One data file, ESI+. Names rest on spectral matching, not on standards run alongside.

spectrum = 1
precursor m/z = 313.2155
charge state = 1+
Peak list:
85.0649 11 = C5H9O+
93.0699 6 = C7H9+
95.0855 12 = C7H11+
105.0700 8 = C8H9+
107.0857 9 = C8H11+
131.0856 7 = C10H11+ (loss of C11H18O2)
145.1009 10 = C11H13+ (loss of C10H16O2)
147.1166 7 = C11H15+ (loss of C10H14O2)
157.1013 11 = C12H13+ (loss of C9H16O2)
159.1168 13 = C12H15+ (loss of C9H14O2)
171.1169 8 = C13H15+ (loss of C8H14O2)
173.1327 7 = C13H17+ (loss of C8H12O2)
183.1171 7 = C14H15+ (loss of C7H14O2)
197.1323 10 = C15H17+ (loss of C6H12O2)
199.1478 7 = C15H19+ (loss of C6H10O2)
211.1481 10 = C16H19+ (loss of C5H10O2)
251.1801 7 = C19H23+ (loss of C2H6O2)
253.1942 24 = C19H25+ (loss of C2H4O2)
267.2113 7 = C20H27+ (loss of CH2O2)
271.2055 9 = C19H27O+ (loss of C2H2O)
295.2061 20 = C21H27O+ (loss of H2O)
313.2155 100 = C21H29O2+ (precursor)
Result: Composition C21H29O2+; not identified further. Likely class: Steroids and steroid derivatives. Estimated probability 1.00. RT 4.1 min.

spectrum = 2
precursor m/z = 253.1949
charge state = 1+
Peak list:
57.0396 3
67.0544 3 = C5H7+ (loss of C14H18)
137.0605 6
155.0856 6 = C12H11+ (loss of C7H14)
157.1017 4 = C12H13+ (loss of C7H12)
159.1181 4
171.1170 4 = C13H15+ (loss of C6H10)
183.1171 7 = C14H15+ (loss of C5H10)
197.1332 20 = C15H17+ (loss of C4H8)
211.1484 13 = C16H19+ (loss of C3H6)
225.1639 7 = C17H21+ (loss of C2H4)
253.1947 100 = C19H25+ (precursor)
Result: Composition C19H25+; not identified further. Estimated probability 1.00. RT 4.1 min.

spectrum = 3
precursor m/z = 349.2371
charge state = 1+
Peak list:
85.0647 36 = C5H9O+
93.0698 15 = C7H9+
95.0854 19 = C7H11+
107.0854 27 = C8H11+
109.1010 15 = C8H13+
119.0853 16 = C9H11+
121.1008 14 = C9H13+
133.1010 18 = C10H13+
135.1166 14 = C10H15+
147.1167 26 = C11H15+
159.1166 17 = C12H15+ (loss of C9H18O4)
173.1322 15 = C13H17+ (loss of C8H16O4)
253.1938 37
271.2056 66 = C19H27O+ (loss of C2H6O3)
285.2219 16 = C20H29O+ (loss of CH2O2 + H2O)
287.2002 21 = C19H27O2+ (loss of C2H6O2)
289.2156 91 = C19H29O2+ (loss of C2H4O2)
295.2051 30 = C21H27O+ (loss of 3 H2O)
313.2153 90 = C21H29O2+ (loss of 2 H2O)
331.2262 100 = C21H31O3+ (loss of H2O)
332.2305 15
349.2375 36 = C21H33O4+ (precursor)
Result: C21H33O4+; most likely C21H32O4 as [M+H]+. No structure assigned. Likely class: Steroids and steroid derivatives. Estimated probability 0.94. RT 4.1 min.
Candidates for C21H32O4 [M+H]+, with the chance of each: CC(=O)C1(O)CCC2C3CCC4CC(O)CCC4(C)C3C(=O)CC21C: 35% | CC(=O)C1CCC2C3CCC4CC(O)C(O)CC4(C)C3C(=O)CC12C: 9% | Alfadolone, CC12CC(=O)C3C(CCC4CC(O)CCC43C)C1CCC2C(=O)CO: 8% | CC(=O)C1CCC2C3CCC4CC(=O)C(O)(O)CC4(C)C3CCC12C: 4% | CC(=O)C1CCC2C3CCC4CC5(O)CCC4(C)C3(O5)C(O)CC12C: 3% | other: 41%

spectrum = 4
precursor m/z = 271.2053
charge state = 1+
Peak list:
81.0699 4 = C6H9+ (loss of C13H18O)
85.0648 6 = C5H9O+ (loss of C14H18)
95.0854 8 = C7H11+ (loss of C12H16O)
105.0705 4 = C8H9+ (loss of C11H18O)
107.0855 6 = C8H11+ (loss of C11H16O)
131.0855 8 = C10H11+ (loss of C9H16O)
133.1012 5 = C10H13+ (loss of C9H14O)
145.1010 8 = C11H13+ (loss of C8H14O)
146.0422 4
147.1170 15 = C11H15+ (loss of C8H12O)
157.1011 8 = C12H13+ (loss of C7H14O)
159.1175 15 = C12H15+ (loss of C7H12O)
173.1329 7 = C13H17+ (loss of C6H10O)
183.1174 8 = C14H15+ (loss of C5H12O)
185.1328 5 = C14H17+ (loss of C5H10O)
187.1482 4 = C14H19+ (loss of C5H8O)
197.1337 8
211.1486 7 = C16H19+ (loss of C3H8O)
213.1645 8 = C16H21+ (loss of C3H6O)
227.1806 6
253.1944 32 = C19H25+ (loss of H2O)
271.2046 100 = C19H27O+ (precursor)
Result: Composition C19H27O+; not identified further. Likely class: Steroids and steroid derivatives. Estimated probability 1.00. RT 4.1 min.

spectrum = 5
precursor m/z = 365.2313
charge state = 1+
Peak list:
73.9641 7
81.0700 7 = C6H9+
90.0906 6
105.0699 8 = C8H9+
147.1166 7 = C11H15+
148.9792 7
347.2218 35 = C21H31O4+ (loss of H2O)
365.2305 100 = C21H33O5+ (precursor)
Result: Best ion formula, uncertain: C21H33O5+. Estimated probability 0.71. RT 4.1 min.
Candidates for C21H32O5 [M+H]+, with the chance of each: CC(C)=CCC(O)C1(O)C(=O)C(C(=O)CC(C)C)C(=O)C1CC=C(C)C: 9% | CC12CCC(O)CC1C(=O)OCC1C2CCC2(C)C1CCC21OCCO1: 4% | CC12CCC(O)CC1CC(=O)OC1C2CCC2(C)C1CCC21OCCO1: 3% | other: 84%

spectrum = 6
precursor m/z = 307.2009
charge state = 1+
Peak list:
55.0547 2
83.0855 5 = C6H11+
122.0963 38 = C8H12N+ (loss of C9H15NO3)
123.0993 2
126.0911 8 = C7H12NO+ (loss of C10H15NO2)
164.1069 11 = C10H14NO+ (loss of C7H13NO2)
182.1174 100 = C10H16NO2+ (loss of C7H11NO)
183.1207 6
247.1802 18 = C15H23N2O+ (loss of C2H4O2)
248.1841 2
289.1909 2
307.2013 7 = C17H27N2O3+ (precursor)
Result: Best ion formula, uncertain: C17H27N2O3+. Estimated probability 0.51. RT 4.1 min.

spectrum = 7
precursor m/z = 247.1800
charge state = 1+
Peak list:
55.0546 5 = C4H7+ (loss of C11H16N2O)
83.0856 12 = C6H11+ (loss of C9H12N2O)
104.9274 2
121.0883 9
122.0963 100 = C8H12N+ (loss of C7H11NO)
123.0992 3
126.0913 16 = C7H12NO+ (loss of C8H11N)
161.9839 3
247.1814 35 = C15H23N2O+ (precursor)
Result: Composition C15H23N2O+; not identified further. Estimated probability 0.98. RT 4.1 min.

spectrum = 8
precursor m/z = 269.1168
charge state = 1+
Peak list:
80.9478 5
83.9332 3
85.0647 7 = C5H9O+ (loss of C12H8O2)
89.9048 4
98.0688 4
107.0488 4 = C7H7O+ (loss of C10H10O2)
121.0647 8 = C8H9O+ (loss of C9H8O2)
133.0648 8 = C9H9O+ (loss of C8H8O2)
157.1014 4
171.1347 4
175.0752 100 = C11H11O2+ (loss of C6H6O)
176.0783 4
185.1329 4
251.1065 51 = C17H15O2+ (loss of H2O)
251.1802 4
269.1167 60 = C17H17O3+ (precursor)
Result: Composition C17H17O3+; not identified further. Estimated probability 1.00. RT 4.1 min.

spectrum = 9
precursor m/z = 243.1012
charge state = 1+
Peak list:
95.0492 1 = C6H7O+ (piece *c1ccc(O)cc1)
105.0696 8 = C8H9+ (loss of C7H6O3)
107.0490 49 = C7H7O+ hydroxybenzyl
113.0775 1
123.0439 80 = C7H7O2+ (loss of C8H8O)
124.0479 4
133.0647 100 = C9H9O+ (loss of C6H6O2)
134.0689 5
137.0600 2 = C8H9O2+ (loss of C7H6O)
149.0600 4 = C9H9O2+ (piece *C1COc2cc(O)ccc2C1)
243.1011 10 = C15H15O3+ (precursor)
Result: Neutral formula C15H14O3 ([M+H]+); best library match Equol, SMILES Oc1ccc(C2COc3cc(O)ccc3C2)cc1. RT 4.2 min.

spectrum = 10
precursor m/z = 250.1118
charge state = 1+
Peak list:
69.0702 7 = C5H9+ (loss of C6H7N5S)
79.0118 4
182.0491 100 = C6H8N5S+ (loss of C5H8)
194.0491 11 = C7H8N5S+ (loss of C4H8)
250.1122 39 = C11H16N5S+ (precursor)
Result: C11H16N5S+; most likely C11H15N5S as [M+H]+. No structure assigned. Estimated probability 0.97. RT 4.2 min.
Candidates for C11H15N5S [M+H]+, with the chance of each: N-(3-methylbut-2-enyl)-2-methylsulfanyl-7H-purin-6-amine, CSc1nc(NCC=C(C)C)c2[nH]cnc2n1: 22% | other: 78%

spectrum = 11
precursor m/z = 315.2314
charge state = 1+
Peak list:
81.0700 18 = C6H9+
93.0696 7 = C7H9+
95.0856 21 = C7H11+
105.0695 6 = C8H9+
107.0854 17 = C8H11+
109.1011 13 = C8H13+
121.1011 13 = C9H13+ (loss of C12H18O2)
131.0854 13 = C10H11+ (loss of C11H20O2)
133.1011 7 = C10H13+ (loss of C11H18O2)
135.1165 13 = C10H15+ (loss of C11H16O2)
145.1013 8 = C11H13+ (loss of C10H18O2)
147.1162 14 = C11H15+ (loss of C10H16O2)
149.1326 8 = C11H17+ (loss of C10H14O2)
161.1324 19 = C12H17+ (loss of C9H14O2)
173.1328 7 = C13H17+ (loss of C8H14O2)
175.1483 15 = C13H19+ (loss of C8H12O2)
185.1322 15 = C14H17+ (loss of C7H14O2)
255.2105 33 = C19H27+ (loss of C2H4O2)
256.1368 14
279.2103 7 = C21H27+ (loss of 2 H2O)
297.2214 14 = C21H29O+ (loss of H2O)
315.2318 100 = C21H31O2+ (precursor)
Result: Composition C21H31O2+; not identified further. Estimated probability 1.00. RT 4.2 min.

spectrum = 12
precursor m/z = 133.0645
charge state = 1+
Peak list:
72.9373 4
79.0547 3
90.9479 2
91.0542 15 = C7H7+ (loss of C2H2O)
105.0698 71 = C8H9+ (loss of CO)
131.0859 3
133.0647 100 = C9H9O+ (precursor)
Result: Composition C9H9O+; not identified further. Estimated probability 1.00. RT 4.2 min.

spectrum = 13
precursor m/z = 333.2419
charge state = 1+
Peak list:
81.0700 28 = C6H9+
93.0698 18 = C7H9+
95.0854 33 = C7H11+
97.1012 19 = C7H13+
107.0854 30 = C8H11+
109.1011 20 = C8H13+
119.0855 17 = C9H11+
121.1011 19 = C9H13+
133.1010 23 = C10H13+
135.1168 23 = C10H15+ (loss of C11H18O3)
147.1165 16 = C11H15+ (loss of C10H18O3)
149.1324 35 = C11H17+ (loss of C10H16O3)
161.1322 21 = C12H17+ (loss of C9H16O3)
173.1326 17 = C13H17+ (loss of C8H16O3)
175.1481 23 = C13H19+ (loss of C8H14O3)
183.1017 41 = C10H15O3+ (loss of C11H18)
209.1173 16 = C12H17O3+ (loss of C9H16)
255.2104 20 = C19H27+ (loss of C2H6O3)
289.2158 30 = C19H29O2+ (loss of C2H4O)
297.2202 17 = C21H29O+ (loss of 2 H2O)
315.2315 39 = C21H31O2+ (loss of H2O)
333.2418 100 = C21H33O3+ (precursor)
Result: Composition C21H33O3+; not identified further. Estimated probability 1.00. RT 4.3 min.

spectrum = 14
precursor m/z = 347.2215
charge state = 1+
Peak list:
85.0648 65 = C5H9O+
95.0849 2
107.0850 3 = C8H11+
119.0856 3 = C9H11+
121.1010 2
171.1156 3
185.1323 3 = C14H17+ (loss of C7H14O4)
199.1490 2
211.1479 3 = C16H19+ (loss of C5H12O4)
229.1577 3 = C16H21O+ (loss of C5H10O3)
241.1593 4 = C17H21O+ (loss of C4H10O3)
251.1792 4 = C19H23+ (loss of C2H8O4)
267.1726 4
269.1896 24 = C19H25O+ (loss of C2H6O3)
283.2042 3
285.1821 2
287.2002 4 = C19H27O2+ (loss of C2H4O2)
293.1902 4 = C21H25O+ (loss of 3 H2O)
293.8405 2
311.1989 11
329.2104 9 = C21H29O3+ (loss of H2O)
347.2215 100 = C21H31O4+ (precursor)
Result: C21H31O4+; most likely C21H30O4 as [M+H]+. No structure assigned. Likely class: Steroids and steroid derivatives. Estimated probability 0.96. RT 4.4 min.
Candidates for C21H30O4 [M+H]+, with the chance of each: CC(=O)C1CCC2C3=CC(=O)C4CC(O)CCC4(C)C3C(O)CC12C: 11% | CC(=O)C1CCC2C3=CC(=O)C4CC(O)C(O)CC4(C)C3CCC12C: 6% | CC(=O)C1CCC2C3C(=O)C=C4CC(O)CCC4(C)C3C(O)CC12C: 5% | CC(=O)C1CCC2C3CC(O)C4=CC(=O)CC(O)C4(C)C3CCC12C: 4% | other: 74%

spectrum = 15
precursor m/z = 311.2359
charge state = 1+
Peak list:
51.9591 5
81.0701 8 = C6H9+
91.8603 4
95.0855 5 = C7H11+
118.9952 4
147.1166 5 = C11H15+ (loss of C11H16O)
187.1474 6 = C14H19+ (loss of C8H12O)
201.1635 11 = C15H21+ (loss of C7H10O)
217.1580 10 = C15H21O+ (loss of C7H10)
241.1947 9 = C18H25+ (loss of C4H6O)
253.1965 17
293.2257 19 = C22H29+ (loss of H2O)
311.2362 100 = C22H31O+ (precursor)
Result: Composition C22H31O+; not identified further. Estimated probability 0.99. RT 4.5 min.
Candidates for C22H32O2 [M+H-H2O]+, with the chance of each: CC(C=O)C1CCC2C3=CC=C4CC(O)CCC4(C)C3CCC21C: 30% | CC#CC1(O)CCC2C3CCC4CC(=O)CCC4(C)C3CCC21C: 3% | other: 67%

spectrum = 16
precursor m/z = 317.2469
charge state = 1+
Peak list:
69.0702 14 = C5H9+
81.0700 39 = C6H9+
93.0699 33 = C7H9+
95.0857 63 = C7H11+
107.0855 52 = C8H11+
109.1012 32 = C8H13+
119.0861 21 = C9H11+ (loss of C12H22O2)
121.1010 53 = C9H13+ (loss of C12H20O2)
123.1166 31 = C9H15+ (loss of C12H18O2)
133.1010 34 = C10H13+ (loss of C11H20O2)
135.1167 53 = C10H15+ (loss of C11H18O2)
147.1163 13 = C11H15+ (loss of C10H18O2)
149.1323 63 = C11H17+ (loss of C10H16O2)
159.1168 12 = C12H15+ (loss of C9H18O2)
161.1326 28 = C12H17+ (loss of C9H16O2)
163.1483 36 = C12H19+ (loss of C9H14O2)
175.1474 14 = C13H19+ (loss of C8H14O2)
177.1637 14 = C13H21+ (loss of C8H12O2)
189.1638 14 = C14H21+ (loss of C7H12O2)
257.2262 34 = C19H29+ (loss of C2H4O2)
258.1513 14
317.2477 100 = C21H33O2+ (precursor)
Result: Composition C21H33O2+; not identified further. Estimated probability 1.00. RT 4.5 min.

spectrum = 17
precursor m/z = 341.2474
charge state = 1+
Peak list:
93.0704 3 = C7H9+
95.0861 4 = C7H11+
107.0859 9 = C8H11+
121.1018 6 = C9H13+
145.1018 4 = C11H13+ (loss of C12H20O2)
147.1178 4
159.1172 15 = C12H15+ (loss of C11H18O2)
161.1329 6 = C12H17+ (loss of C11H16O2)
173.1329 6 = C13H17+ (loss of C10H16O2)
185.1335 5
213.1275 5 = C15H17O+ (loss of C8H16O)
231.1390 5
281.2273 17 = C21H29+ (loss of C2H4O2)
334.1441 4
341.2473 100 = C23H33O2+ (precursor)
Result: Composition C23H33O2+; not identified further. Likely class: Steroids and steroid derivatives. Estimated probability 0.99. RT 4.6 min.
Candidates, with the chance of each: CC(=O)OC1CCC2(C)C3=CCC4(C)C(C(C)=O)CCC4C3CCC2C1 as [M+H-H2O]+: 6% | CC=C1CCC2C(=C1C)CC1C2CC=C2CC(OC(C)=O)CCC21C as [M+H]+: 4% | other: 90%

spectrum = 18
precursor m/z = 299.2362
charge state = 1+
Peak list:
81.0698 6 = C6H9+
95.0854 16 = C7H11+
105.0699 13 = C8H9+ (loss of C13H22O)
107.0856 12 = C8H11+ (loss of C13H20O)
119.0857 6 = C9H11+ (loss of C12H20O)
121.1005 6 = C9H13+ (loss of C12H18O)
131.0854 6 = C10H11+ (loss of C11H20O)
133.1011 12 = C10H13+ (loss of C11H18O)
135.1167 7 = C10H15+ (loss of C11H16O)
145.1010 12 = C11H13+ (loss of C10H18O)
147.1170 8 = C11H15+ (loss of C10H16O)
159.1166 17 = C12H15+ (loss of C9H16O)
171.1171 7 = C13H15+ (loss of C8H16O)
173.1319 26 = C13H17+ (loss of C8H14O)
185.1315 7 = C14H17+ (loss of C7H14O)
187.1480 33 = C14H19+ (loss of C7H12O)
211.1481 6 = C16H19+ (loss of C5H12O)
225.1630 6 = C17H21+ (loss of C4H10O)
241.1950 7 = C18H25+ (loss of C3H6O)
281.2255 55 = C21H29+ (loss of H2O)
282.2296 5
299.2361 100 = C21H31O+ (precursor)
Result: Composition C21H31O+; not identified further. Likely class: Steroids and steroid derivatives. Estimated probability 1.00. RT 4.6 min.

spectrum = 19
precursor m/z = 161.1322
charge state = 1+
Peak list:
67.8843 3
81.0700 7 = C6H9+ (loss of C6H8)
84.9596 5
91.0542 18 = C7H7+ (loss of C5H10)
93.0695 5 = C7H9+ (loss of C5H8)
105.0699 61 = C8H9+ (loss of C4H8)
117.0700 5 = C9H9+ (loss of C3H8)
119.0854 79 = C9H11+ (loss of C3H6)
133.0646 5
133.1011 34 = C10H13+ (loss of C2H4)
134.1030 4
138.0339 7
161.1326 100 = C12H17+ (precursor)
Result: Composition C12H17+; not identified further. Estimated probability 1.00. RT 4.6 min.

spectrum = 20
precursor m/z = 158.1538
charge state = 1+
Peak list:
57.0703 10 = C4H9+ (loss of C5H11NO)
76.9332 2
102.0913 42 = C5H12NO+ (loss of C4H8)
103.0945 1
106.9920 1
116.1069 2
116.9612 1
117.0699 1
117.9593 4
125.0023 1
131.0856 3
135.9702 1
158.1539 100 = C9H20NO+ (precursor)
Result: C9H20NO+; most likely C9H19NO as [M+H]+. No structure assigned. Estimated probability 0.98. RT 4.6 min.

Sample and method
Source: Rattus
Mass spectrometer: Q Exactive
Preparation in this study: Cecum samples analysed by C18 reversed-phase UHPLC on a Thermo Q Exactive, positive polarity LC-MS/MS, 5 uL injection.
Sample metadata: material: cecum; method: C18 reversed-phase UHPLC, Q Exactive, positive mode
Study: SEED - Rat Cecum
MassIVE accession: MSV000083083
